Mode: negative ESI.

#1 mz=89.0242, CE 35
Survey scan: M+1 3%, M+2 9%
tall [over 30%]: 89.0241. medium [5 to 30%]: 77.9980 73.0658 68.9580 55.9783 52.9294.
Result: No annotation. RT = 351 s

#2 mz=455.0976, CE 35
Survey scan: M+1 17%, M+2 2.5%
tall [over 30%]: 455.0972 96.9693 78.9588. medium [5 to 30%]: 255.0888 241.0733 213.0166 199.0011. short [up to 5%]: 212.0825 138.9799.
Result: [M-H]-, C17H21N4O9P, Cc1cc2nc3c(=O)[nH]c(=O)nc-3n(CC(O)C(O)C(O)COP(=O)(O)O)c2cc1C, flavin mononucleotide [level 2]. Belongs to Nucleosides, nucleotides, and analogues > Flavin nucleotides. RT = 396 s.
Peak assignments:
- m/z 455.0972 C17H20N4O9P- (precursor)
- m/z 255.0888 C13H11N4O2- (piece *Cn1c2nc(=O)[nH]c(=O)c-2nc2cc(C)c(C)cc21)
- m/z 241.0733 C12H9N4O2- (piece *n1c2nc(=O)[nH]c(=O)c-2nc2cc(C)c(C)cc21)
- m/z 213.0166 C5H10O7P- (piece *CC(O)C(O)C(O)COP(=O)(O)O)
- m/z 212.0825 C12H10N3O-
- m/z 199.0011 C4H8O7P- (piece *C(O)C(O)C(O)COP(=O)(O)O)
- m/z 138.9799 C2H4O5P-
- m/z 96.9693 H2O4P- dihydrogen phosphate
- m/z 78.9588 O3P- metaphosphate

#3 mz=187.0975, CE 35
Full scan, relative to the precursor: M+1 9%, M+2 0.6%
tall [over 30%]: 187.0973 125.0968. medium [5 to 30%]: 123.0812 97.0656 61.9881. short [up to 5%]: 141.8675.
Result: Likely formula C9H16O4 ([M-H]-, ion C9H15O4-). (p = 0.88). RT = 502 s.
Candidates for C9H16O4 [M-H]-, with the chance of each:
- 0.29 Azelaic acid, O=C(O)CCCCCCCC(=O)O
- 0.71 not listed
Peak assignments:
- m/z 187.0973 C9H15O4- (precursor)
- m/z 125.0968 C8H13O-
- m/z 123.0812 C8H11O-
- m/z 97.0656 C6H9O-

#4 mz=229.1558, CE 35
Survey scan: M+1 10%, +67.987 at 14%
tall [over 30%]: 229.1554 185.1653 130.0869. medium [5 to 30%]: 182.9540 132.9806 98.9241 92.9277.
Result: Likely formula C11H22N2O3 ([M-H]-, ion C11H21N2O3-). (p = 0.96). RT = 351 s.
Candidates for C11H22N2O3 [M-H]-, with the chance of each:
- 0.23 Valylleucine, CC(C)CC(NC(=O)C(N)C(C)C)C(=O)O
- 0.13 ValylIsoleucine, CCC(C)C(NC(=O)C(N)C(C)C)C(=O)O
- 0.05 2-(5-aminopentanoylamino)-4-methylpentanoic acid, CC(C)CC(NC(=O)CCCCN)C(=O)O
- 0.59 not listed
Peak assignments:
- m/z 229.1554 C11H21N2O3- (precursor)
- m/z 185.1653 C10H21N2O-
- m/z 130.0869 C6H12NO2-

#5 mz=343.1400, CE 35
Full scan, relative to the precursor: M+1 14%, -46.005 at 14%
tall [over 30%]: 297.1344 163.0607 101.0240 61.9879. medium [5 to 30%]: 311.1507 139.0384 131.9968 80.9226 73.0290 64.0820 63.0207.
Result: Composition C16H23O8-; not identified further. (p = 0.95). RT = 489 s.
Peak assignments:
- m/z 297.1344 C15H21O6-
- m/z 163.0607 C6H11O5-
- m/z 101.0240 C4H5O3-
- m/z 73.0290 C3H5O2-

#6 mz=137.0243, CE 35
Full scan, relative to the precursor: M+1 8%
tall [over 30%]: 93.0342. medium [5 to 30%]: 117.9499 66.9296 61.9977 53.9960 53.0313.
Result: Likely formula C7H6O3 ([M-H]-, ion C7H5O3-). (p = 0.97). RT = 359 s.
Candidates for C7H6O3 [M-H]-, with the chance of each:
- 0.33 Salicylic acid, O=C(O)c1ccccc1O
- 0.04 4-Hydroxybenzoic acid, O=C(O)c1ccc(O)cc1
- 0.63 not listed
Peak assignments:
- m/z 93.0342 C6H5O-

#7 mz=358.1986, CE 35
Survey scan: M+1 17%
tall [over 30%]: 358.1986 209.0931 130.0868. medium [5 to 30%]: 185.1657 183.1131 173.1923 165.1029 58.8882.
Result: Ion formula probably C16H28N3O6-. (p = 0.68). RT = 436 s.
Candidates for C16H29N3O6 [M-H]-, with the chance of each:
- 0.17 Asp-Ile-Ile, CCC(C)C(NC(=O)C(NC(=O)C(N)CC(=O)O)C(C)CC)C(=O)O
- 0.08 Glu-Val-Leu, CC(C)CC(NC(=O)C(NC(=O)C(N)CCC(=O)O)C(C)C)C(=O)O
- 0.07 Val-Glu-Leu, CC(C)CC(NC(=O)C(CCC(=O)O)NC(=O)C(N)C(C)C)C(=O)O
- 0.04 Val-Glu-Ile, CCC(C)C(NC(=O)C(CCC(=O)O)NC(=O)C(N)C(C)C)C(=O)O
- 0.64 not listed
Peak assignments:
- m/z 358.1986 C16H28N3O6- (precursor)
- m/z 209.0931 C10H13N2O3-
- m/z 185.1657 C10H21N2O-
- m/z 183.1131 C9H15N2O2-
- m/z 165.1029 C9H13N2O-
- m/z 130.0868 C6H12NO2-

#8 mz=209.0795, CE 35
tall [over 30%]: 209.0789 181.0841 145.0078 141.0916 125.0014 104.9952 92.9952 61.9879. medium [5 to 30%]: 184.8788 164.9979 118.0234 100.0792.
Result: Composition C9H14NaO4-; not identified further. This ion alone may not settle the call. (p = 0.90). RT = 503 s.
Peak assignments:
- m/z 209.0789 C9H14NaO4- (precursor)
- m/z 181.0841 C8H14NaO3-
- m/z 141.0916 C8H13O2-
- m/z 104.9952 C4H2NaO2-
- m/z 92.9952 C3H2NaO2-

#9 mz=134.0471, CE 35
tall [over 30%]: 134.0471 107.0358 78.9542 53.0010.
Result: Likely formula C5H5N5 ([M-H]-, ion C5H4N5-). (p = 0.90). RT = 367 s.
Candidates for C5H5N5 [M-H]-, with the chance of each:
- 0.47 Adenine, Nc1nc[nH]c2ncnc1-2
- 0.53 not listed
Peak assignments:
- m/z 134.0471 C5H4N5- (precursor)
- m/z 107.0358 C4H3N4-

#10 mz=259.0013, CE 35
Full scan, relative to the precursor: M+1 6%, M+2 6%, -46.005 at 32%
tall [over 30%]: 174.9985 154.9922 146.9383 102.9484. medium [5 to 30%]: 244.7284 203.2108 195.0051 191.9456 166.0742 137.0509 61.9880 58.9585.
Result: Unassigned. RT = 478 s

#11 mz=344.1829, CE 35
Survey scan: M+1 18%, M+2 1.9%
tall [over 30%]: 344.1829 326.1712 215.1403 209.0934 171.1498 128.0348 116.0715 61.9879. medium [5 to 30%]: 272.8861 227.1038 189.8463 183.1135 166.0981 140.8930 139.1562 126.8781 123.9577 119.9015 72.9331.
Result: Composition C15H26N3O6-; not identified further. (p = 1.00). RT = 369 s.
Peak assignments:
- m/z 344.1829 C15H26N3O6- (precursor)
- m/z 326.1712 C15H24N3O5-
- m/z 227.1038 C10H15N2O4-
- m/z 215.1403 C10H19N2O3-
- m/z 209.0934 C10H13N2O3-
- m/z 183.1135 C9H15N2O2-
- m/z 171.1498 C9H19N2O-
- m/z 166.0981 C8H12N3O-
- m/z 128.0348 C5H6NO3-
- m/z 116.0715 C5H10NO2-

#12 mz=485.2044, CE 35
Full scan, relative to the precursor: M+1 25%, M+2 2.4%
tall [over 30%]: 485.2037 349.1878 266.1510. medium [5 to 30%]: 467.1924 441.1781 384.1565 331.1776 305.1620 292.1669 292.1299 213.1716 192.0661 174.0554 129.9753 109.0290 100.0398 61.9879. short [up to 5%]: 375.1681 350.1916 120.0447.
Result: Likely formula C24H30N4O7 ([M-H]-, ion C24H29N4O7-). Class: Benzene and substituted derivatives. (p = 0.98). RT = 487 s.
Candidates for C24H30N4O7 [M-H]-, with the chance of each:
- 0.22 CC1OC(c2cccc(O)c2O)=NC1C(=O)NCCCNCCCNC(=O)c1cccc(O)c1O (in silico)
- 0.05 CC1OC(c2ccc(O)c(O)c2)=NC1C(=O)NCCCNCCCNC(=O)c1cccc(O)c1O
- 0.73 not listed
Peak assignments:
- m/z 485.2037 C24H29N4O7- (precursor)
- m/z 467.1924 C24H27N4O6-
- m/z 441.1781 C22H25N4O6-
- m/z 384.1565 C20H22N3O5-
- m/z 349.1878 C17H25N4O4-
- m/z 331.1776 C17H23N4O3-
- m/z 305.1620 C15H21N4O3-
- m/z 292.1669 C15H22N3O3-
- m/z 292.1299 C14H18N3O4-
- m/z 266.1510 C13H20N3O3-
- m/z 213.1716 C10H21N4O-
- m/z 192.0661 C10H10NO3-
- m/z 174.0554 C10H8NO2-
- m/z 120.0447 C7H6NO-
- m/z 109.0290 C6H5O2-
- m/z 100.0398 C4H6NO2-

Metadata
Sample origin: Vibrio cholerae
Mass spectrometer: Thermo Fusion Orbitrap
Method: rp neg
Strain: N16961 background
Material: bacterial cells
Sample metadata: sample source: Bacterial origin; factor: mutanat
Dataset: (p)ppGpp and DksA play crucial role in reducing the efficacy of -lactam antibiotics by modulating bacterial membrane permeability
